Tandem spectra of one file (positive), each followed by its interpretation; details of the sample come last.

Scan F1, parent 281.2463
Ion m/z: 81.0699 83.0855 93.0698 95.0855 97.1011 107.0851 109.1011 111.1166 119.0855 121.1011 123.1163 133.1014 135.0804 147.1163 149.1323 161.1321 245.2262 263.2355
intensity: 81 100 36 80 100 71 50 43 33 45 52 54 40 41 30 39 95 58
label: [C6H9+] [C6H11+] [C7H9+] [C7H11+] [C7H13+] [C8H11+] [C8H13+] [C8H15+] [C9H11+] [C9H13+] [C9H15+] [C10H13+] [C9H11O+] [C11H15+] [C11H17+] - [C18H29+ (loss of 2 H2O)] [C18H31O+ (loss of H2O)]
ID: Ion formula C18H33O2+; adduct and structure open. Likely class: Fatty Acyls. Retention 262 s.

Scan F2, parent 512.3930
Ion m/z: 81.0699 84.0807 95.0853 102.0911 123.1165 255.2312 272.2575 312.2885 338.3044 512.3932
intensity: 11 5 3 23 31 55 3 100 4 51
label: [C6H9+] [C5H10N+] - [C5H12NO+] [C9H15+] [C16H31O2+] - [C19H38NO2+] [C21H40NO2+] [C29H54NO6+ precursor]
ID: Tentative composition C29H54NO6+. Retention 319 s.

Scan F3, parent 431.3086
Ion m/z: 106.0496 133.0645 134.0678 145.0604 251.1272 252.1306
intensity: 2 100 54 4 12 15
label: - [C9H9O+] - [C5H9N2O3+] - -
ID: Ion C22H43N2O6+, likely [M+H]+ of C22H42N2O6; structure open. Likely class: Carboxylic acids and derivatives. Retention 307 s.
Ranked candidates for C22H42N2O6 [M+H]+: 18% N-3-hydroxy-13-methyl-hexadecanoyl glycyl-serine, CC(C)CCCCCCCCCCCC(O)CC(=O)NCC(=O)NC(CO)C(=O)O; 6% CCCCCCCCCCCCCCC(O)CC(=O)NCC(=O)NC(CO)C(=O)O (in silico); 76% none of these

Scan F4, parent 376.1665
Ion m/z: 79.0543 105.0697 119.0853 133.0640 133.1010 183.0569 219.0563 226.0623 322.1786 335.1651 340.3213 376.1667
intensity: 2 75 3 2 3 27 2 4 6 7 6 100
label: - [C8H9+] [C9H11+] - [C10H13+] [C10H12ClO+] - [C11H13ClNO2+] [C21H24NO2+ (loss of H3ClO)] - - [C21H27ClNO3+ precursor]
ID: Ion formula C21H27ClNO3+; adduct and structure open. Likely class: Prenol lipids. Retention 324 s.

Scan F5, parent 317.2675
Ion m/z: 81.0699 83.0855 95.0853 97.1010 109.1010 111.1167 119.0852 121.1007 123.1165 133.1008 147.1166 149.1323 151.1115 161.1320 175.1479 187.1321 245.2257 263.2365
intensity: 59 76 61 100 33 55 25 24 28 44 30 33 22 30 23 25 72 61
label: [C6H9+] [C6H11+] [C7H11+] [C7H13+] [C8H13+] [C8H15+] [C9H11+] [C9H13+] [C9H15+] [C10H13+] [C11H15+] [C11H17+] [C10H15O+] [C12H17+] - - [C18H29+ (loss of H8O4)] [C18H31O+ (loss of 3 H2O)]
ID: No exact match. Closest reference: 8-hydroxy-8-(3-octyloxiran-2-yl)octanoic acid, CCCCCCCCC1OC1C(O)CCCCCCC(=O)O ([M+H]+ 315.2530), shifted by +2.0157 (+H2). 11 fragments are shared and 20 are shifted. So [M+H]+ of C18H36O4. The link is tentative. Retention 284 s.

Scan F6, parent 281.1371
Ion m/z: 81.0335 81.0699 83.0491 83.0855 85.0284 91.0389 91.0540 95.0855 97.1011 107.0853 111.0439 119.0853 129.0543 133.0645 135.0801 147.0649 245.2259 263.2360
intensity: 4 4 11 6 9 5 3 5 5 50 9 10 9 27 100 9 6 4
label: [C5H5O+] [C6H9+] [C5H7O+] [C6H11+] [C4H5O2+] [C3H7O3+] - [C7H11+] [C7H13+] [C8H11+] [C6H7O2+] [C9H11+] [C6H9O3+] [C9H9O+] [C9H11O+] [C6H11O4+] - -
ID: Ion formula C15H21O5+; adduct and structure open. Retention 274 s.
Ranked candidates for C15H22O6 [M+H-H2O]+: 9% Cc1ccc(C2OC(CO)C(O)C(C(O)CO)O2)cc1C; 5% Cc1ccc(C2OCC(O)C(C(O)C(O)CO)O2)c(C)c1; 86% none of these

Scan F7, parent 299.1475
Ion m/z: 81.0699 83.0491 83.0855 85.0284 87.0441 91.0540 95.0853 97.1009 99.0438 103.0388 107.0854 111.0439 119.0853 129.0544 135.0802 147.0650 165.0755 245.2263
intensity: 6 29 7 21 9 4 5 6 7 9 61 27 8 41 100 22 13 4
label: [C6H9+] [C5H7O+] [C6H11+] [C4H5O2+] [C4H7O2+] [C7H7+] [C7H11+] [C7H13+] [C5H7O2+] [C4H7O3+] [C8H11+] [C6H7O2+] [C9H11+] [C6H9O3+] [C9H11O+] [C6H11O4+] [C6H13O5+] -
ID: Ion C15H23O6+, likely [M+H]+ of C15H22O6; structure open. Retention 274 s.
Ranked candidates for C15H22O6 [M+H]+: 11% Cc1ccc(C2OCC(O)C(C(O)C(O)CO)O2)cc1C; 8% Cc1ccc(C2OC(CO)C(O)C(C(O)CO)O2)cc1C; 6% Cc1ccc(C2OCC(O)C(C(O)C(O)CO)O2)c(C)c1; 75% none of these

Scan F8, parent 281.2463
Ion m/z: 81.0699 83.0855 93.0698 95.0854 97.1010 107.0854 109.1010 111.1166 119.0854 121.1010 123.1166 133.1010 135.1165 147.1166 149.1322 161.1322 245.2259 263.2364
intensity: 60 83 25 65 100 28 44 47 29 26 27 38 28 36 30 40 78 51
label: [C6H9+] [C6H11+] [C7H9+] [C7H11+] [C7H13+] [C8H11+] [C8H13+] [C8H15+] [C9H11+] [C9H13+] [C9H15+] [C10H13+] [C10H15+] [C11H15+] [C11H17+] - [C18H29+ (loss of 2 H2O)] [C18H31O+ (loss of H2O)]
ID: Ion formula C18H33O2+; adduct and structure open. Likely class: Fatty Acyls. Retention 319 s.

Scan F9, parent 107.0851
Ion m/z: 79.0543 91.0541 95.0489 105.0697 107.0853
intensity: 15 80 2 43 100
label: [C6H7+ (loss of C2H4)] [C7H7+ (loss of CH4)] - - [C8H11+ precursor]
ID: Ion formula C8H11+; adduct and structure open. Retention 267 s.
Ranked candidates for C8H12O [M+H-H2O]+: 7% 2,5-dimethylcyclohexa-2,4-dien-1-ol, CC1=CC=C(C)C(O)C1; 6% 1,5-dimethylcyclohexa-2,4-dien-1-ol, CC1=CC=CC(C)(O)C1; 5% 1,4-dimethylcyclohexa-2,4-dien-1-ol, CC1=CCC(C)(O)C=C1; 82% none of these

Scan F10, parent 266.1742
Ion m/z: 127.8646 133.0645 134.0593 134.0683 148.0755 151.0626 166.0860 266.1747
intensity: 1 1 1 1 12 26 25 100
label: - - - - [C9H10NO+] [C8H9NO2+•] [C9H12NO2+] [C15H24NO3+ precursor]
ID: Ion C15H24NO3+, likely [M+H]+ of C15H23NO3; structure open. Likely class: Benzene and substituted derivatives. Retention 301 s.
Ranked candidates for C15H23NO3 [M+H]+: 46% 2-butoxyethyl 4-(dimethylamino)benzoate, CCCCOCCOC(=O)c1ccc(N(C)C)cc1; 23% 6-hydroxyhexyl 4-(dimethylamino)benzoate, CN(C)c1ccc(C(=O)OCCCCCCO)cc1; 31% none of these

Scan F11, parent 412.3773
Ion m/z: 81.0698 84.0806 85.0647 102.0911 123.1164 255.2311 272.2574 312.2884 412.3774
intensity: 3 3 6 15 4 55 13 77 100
label: - [C5H10N+] [C5H9O+] [C5H12NO+] [C9H15+] [C16H31O2+] [C16H34NO2+] [C19H38NO2+] [C25H50NO3+ precursor]
ID: Ion C25H50NO3+, likely [M+H]+ of C25H49NO3; structure open. Likely class: Fatty Acyls. Retention 310 s.
Ranked candidates for C25H49NO3 [M+H]+: 18% CCCCCCCCCCCCCC(=O)OCCN1C(C)(C)CC(O)CC1(C)C (in silico); 82% none of these

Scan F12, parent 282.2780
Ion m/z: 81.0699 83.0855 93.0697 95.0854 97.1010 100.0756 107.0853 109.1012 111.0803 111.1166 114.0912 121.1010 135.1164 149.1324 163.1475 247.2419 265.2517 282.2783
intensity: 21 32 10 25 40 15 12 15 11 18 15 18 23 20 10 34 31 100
label: [C6H9+] [C6H11+] [C7H9+] [C7H11+] [C7H13+] [C5H10NO+] [C8H11+] [C8H13+] [C7H11O+] [C8H15+] [C6H12NO+] [C9H13+] [C10H15+] [C11H17+] - [C18H31+ (loss of H2O + NH3)] [C18H33O+ (loss of NH3)] [C18H36NO+ precursor]
ID: C18H35NO, seen as [M+H]+: FA 18:1 amide. (fatty acid amide). Retention 309 s.

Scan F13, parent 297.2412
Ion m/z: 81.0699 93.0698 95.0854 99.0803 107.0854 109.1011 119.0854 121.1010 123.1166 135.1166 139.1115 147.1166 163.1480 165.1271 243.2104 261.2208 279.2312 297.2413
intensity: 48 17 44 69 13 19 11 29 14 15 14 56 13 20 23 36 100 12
label: [C6H9+] [C7H9+] [C7H11+] [C6H11O+] [C8H11+] [C8H13+] [C9H11+] [C9H13+] [C9H15+] [C10H15+] [C9H15O+] [C11H15+] [C12H19+] [C11H17O+] [C18H27+ (loss of 3 H2O)] [C18H29O+ (loss of 2 H2O)] [C18H31O2+ (loss of H2O)] [C18H33O3+ precursor]
ID: Ion formula C18H33O3+; adduct and structure open. Retention 272 s.

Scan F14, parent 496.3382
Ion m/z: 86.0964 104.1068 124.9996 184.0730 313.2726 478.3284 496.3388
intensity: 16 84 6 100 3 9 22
label: [C5H12N+] [C5H14NO+] [C2H6O4P+] [C5H15NO4P+] - [C24H49NO6P+ (loss of H2O)] [C24H51NO7P+ precursor]
ID: LPC 16:0, C24H50NO7P, [M+H]+; lysophosphatidylcholine by its class-specific fragments. Branching and the place of the chain on the backbone are not determined. Retention 302 s.

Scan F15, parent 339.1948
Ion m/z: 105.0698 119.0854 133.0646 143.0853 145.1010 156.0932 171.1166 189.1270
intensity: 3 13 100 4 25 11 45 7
label: - [C9H11+] [C9H9O+] - [C11H13+] [C12H12+•] [C13H15+] [C13H17O+]
ID: Ion formula C22H27O3+; adduct and structure open. Likely class: Benzene and substituted derivatives. Retention 278 s.

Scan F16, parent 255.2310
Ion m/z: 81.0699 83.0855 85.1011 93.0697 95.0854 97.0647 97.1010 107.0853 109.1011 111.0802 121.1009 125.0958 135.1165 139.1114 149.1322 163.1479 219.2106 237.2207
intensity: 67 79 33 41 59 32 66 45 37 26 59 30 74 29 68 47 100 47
label: [C6H9+] [C6H11+] [C6H13+] [C7H9+] [C7H11+] [C6H9O+] [C7H13+] [C8H11+] [C8H13+] [C7H11O+] [C9H13+] [C8H13O+] [C10H15+] [C9H15O+] - - [C16H27+ (loss of 2 H2O)] [C16H29O+ (loss of H2O)]
ID: Ion formula C16H31O2+; adduct and structure open. Likely class: Fatty Acyls. Retention 303 s.

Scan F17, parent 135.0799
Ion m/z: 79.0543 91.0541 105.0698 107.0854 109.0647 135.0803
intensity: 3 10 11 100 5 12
label: - [C7H7+ (loss of C2H4O)] [C8H9+ (loss of CH2O)] [C8H11+ (loss of CO)] [C7H9O+ (loss of C2H2)] [C9H11O+ precursor]
ID: Ion formula C9H11O+; adduct and structure open. Likely class: Benzene and substituted derivatives. Retention 273 s.

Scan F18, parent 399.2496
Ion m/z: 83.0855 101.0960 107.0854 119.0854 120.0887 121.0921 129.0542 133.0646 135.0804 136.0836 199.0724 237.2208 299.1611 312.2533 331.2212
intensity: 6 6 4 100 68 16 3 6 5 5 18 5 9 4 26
label: [C6H11+] [C6H13O+] - [C9H11+] - - - [C9H9O+] [C9H11O+] - [C6H16O5P+] [C16H29O+] [C12H28O6P+] - -
ID: C18H39O7P, seen as [M+H]+; assigned to Tri(butoxyethyl)phosphate, CCCCOCCOP(=O)(OCCOCCCC)OCCOCCCC. Retention 321 s.
Ranked candidates for C18H39O7P [M+H]+: 90% Tri(butoxyethyl)phosphate, CCCCOCCOP(=O)(OCCOCCCC)OCCOCCCC; 10% none of these

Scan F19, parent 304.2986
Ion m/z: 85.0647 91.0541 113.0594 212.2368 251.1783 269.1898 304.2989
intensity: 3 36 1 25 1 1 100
label: - [C7H7+] - [C14H30N+ (loss of C7H8)] - - [C21H38N+ precursor]
ID: Benzododecinium, CCCCCCCCCCCC[N+](C)(C)Cc1ccccc1 or a close isomer (C21H38N, [M]+). Likely class: Benzene and substituted derivatives. Retention 300 s.
Ranked candidates for C21H38N [M]+: 97% Benzododecinium, CCCCCCCCCCCC[N+](C)(C)Cc1ccccc1; 3% none of these

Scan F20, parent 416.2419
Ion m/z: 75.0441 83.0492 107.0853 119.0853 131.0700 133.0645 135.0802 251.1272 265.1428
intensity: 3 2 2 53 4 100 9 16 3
label: - - - [C9H11+] - [C9H9O+] [C9H11O+] [C14H19O4+] -
ID: Ion formula C24H34NO5+; adduct and structure open. Retention 305 s.

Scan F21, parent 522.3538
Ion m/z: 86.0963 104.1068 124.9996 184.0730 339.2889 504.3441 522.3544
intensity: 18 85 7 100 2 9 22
label: [C5H12N+] [C5H14NO+] [C2H6O4P+] [C5H15NO4P+] - [C26H51NO6P+ (loss of H2O)] [C26H53NO7P+ precursor]
ID: Level 3: LPC 18:1 | C26H52NO7P | [M+H]+. Retention 310 s.

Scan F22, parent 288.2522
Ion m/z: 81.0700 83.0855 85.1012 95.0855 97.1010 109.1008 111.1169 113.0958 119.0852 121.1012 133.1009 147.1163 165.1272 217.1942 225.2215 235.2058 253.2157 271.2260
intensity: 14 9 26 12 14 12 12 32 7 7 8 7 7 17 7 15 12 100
label: [C6H9+] [C6H11+] [C6H13+] [C7H11+] [C7H13+] [C8H13+] [C8H15+] [C7H13O+] [C9H11+] [C9H13+] [C10H13+] [C11H15+] - [C16H25+ (loss of H9NO3)] [C15H29O+ (loss of CH5NO2)] [C16H27O+ (loss of 2 H2O + NH3)] [C16H29O2+ (loss of H2O + NH3)] [C16H31O3+ (loss of NH3)]
ID: Ion formula C16H34NO3+; adduct and structure open. Likely class: Fatty Acyls. Retention 313 s.

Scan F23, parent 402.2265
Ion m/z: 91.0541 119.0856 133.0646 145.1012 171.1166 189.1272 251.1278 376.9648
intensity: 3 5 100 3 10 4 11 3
label: - [C9H11+] [C9H9O+] - [C13H15+] - [C14H19O4+] -
ID: Tentative composition C23H32NO5+. Retention 310 s.

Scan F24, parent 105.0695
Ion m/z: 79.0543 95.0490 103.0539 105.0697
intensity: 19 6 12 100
label: [C6H7+ (loss of C2H2)] - - [C8H9+ precursor]
ID: Ion formula C8H9+; adduct and structure open. Retention 287 s.

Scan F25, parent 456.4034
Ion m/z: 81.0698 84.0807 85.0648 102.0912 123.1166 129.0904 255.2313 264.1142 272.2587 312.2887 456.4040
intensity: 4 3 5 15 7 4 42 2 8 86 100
label: [C6H9+] - [C5H9O+] [C5H12NO+] [C9H15+] [C7H13O2+] [C16H31O2+] - [C16H34NO2+] [C19H38NO2+] [C27H54NO4+ precursor]
ID: Ion formula C27H54NO4+; adduct and structure open. Likely class: Fatty Acyls. Retention 311 s.

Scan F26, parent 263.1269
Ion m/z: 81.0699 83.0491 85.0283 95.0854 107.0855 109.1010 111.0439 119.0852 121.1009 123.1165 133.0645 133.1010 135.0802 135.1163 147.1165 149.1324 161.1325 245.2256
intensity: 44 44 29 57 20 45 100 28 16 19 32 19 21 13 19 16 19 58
label: [C6H9+] [C5H7O+] [C4H5O2+] [C7H11+] [C8H11+] [C8H13+] [C6H7O2+] [C9H11+] [C9H13+] [C9H15+] [C9H9O+] [C10H13+] [C9H11O+] [C10H15+] [C11H15+] [C11H17+] [C12H17+] -
ID: Ion formula C15H19O4+; adduct and structure open. Retention 318 s.

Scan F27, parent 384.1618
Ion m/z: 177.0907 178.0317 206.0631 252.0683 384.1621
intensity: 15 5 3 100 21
label: [C11H13O2+] [C9H8NOS+] - [C12H14NO3S+] [C22H26NO3S+ precursor]
ID: Ion C22H26NO3S+, likely [M+H]+ of C22H25NO3S; structure open. Retention 320 s.

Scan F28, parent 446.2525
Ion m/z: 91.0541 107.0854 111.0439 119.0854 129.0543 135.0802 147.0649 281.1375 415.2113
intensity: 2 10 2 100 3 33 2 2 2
label: - [C8H11+] - [C9H11+] - [C9H11O+] - - -
ID: Ion formula C25H36NO6+; adduct and structure open. Retention 273 s.

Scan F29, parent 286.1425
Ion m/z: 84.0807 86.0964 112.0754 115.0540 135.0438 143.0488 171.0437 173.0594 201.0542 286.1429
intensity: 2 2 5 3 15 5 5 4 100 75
label: [C5H10N+ tetrahydropyridinium (piperidine type)] [C5H12N+] [C6H10NO+] [C9H7+] [C8H7O2+] [C10H7O+] [C11H7O2+] [C11H9O2+] [C12H9O3+ (loss of C5H11N)] [C17H20NO3+ precursor]
ID: Putatively Piperine (C17H19NO3, [M+H]+): O=C(C=CC=Cc1ccc2c(c1)OCO2)N1CCCCC1. Belongs to Alkaloids and derivatives. Retention 256 s.

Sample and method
Source: Homo sapiens
Acquired on: Q Exactive
Clinical group: no disease reported
Method: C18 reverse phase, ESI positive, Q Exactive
Material: tooth powder
Extract: methanol-water (1:1)
Study: phase2 1000 teeth
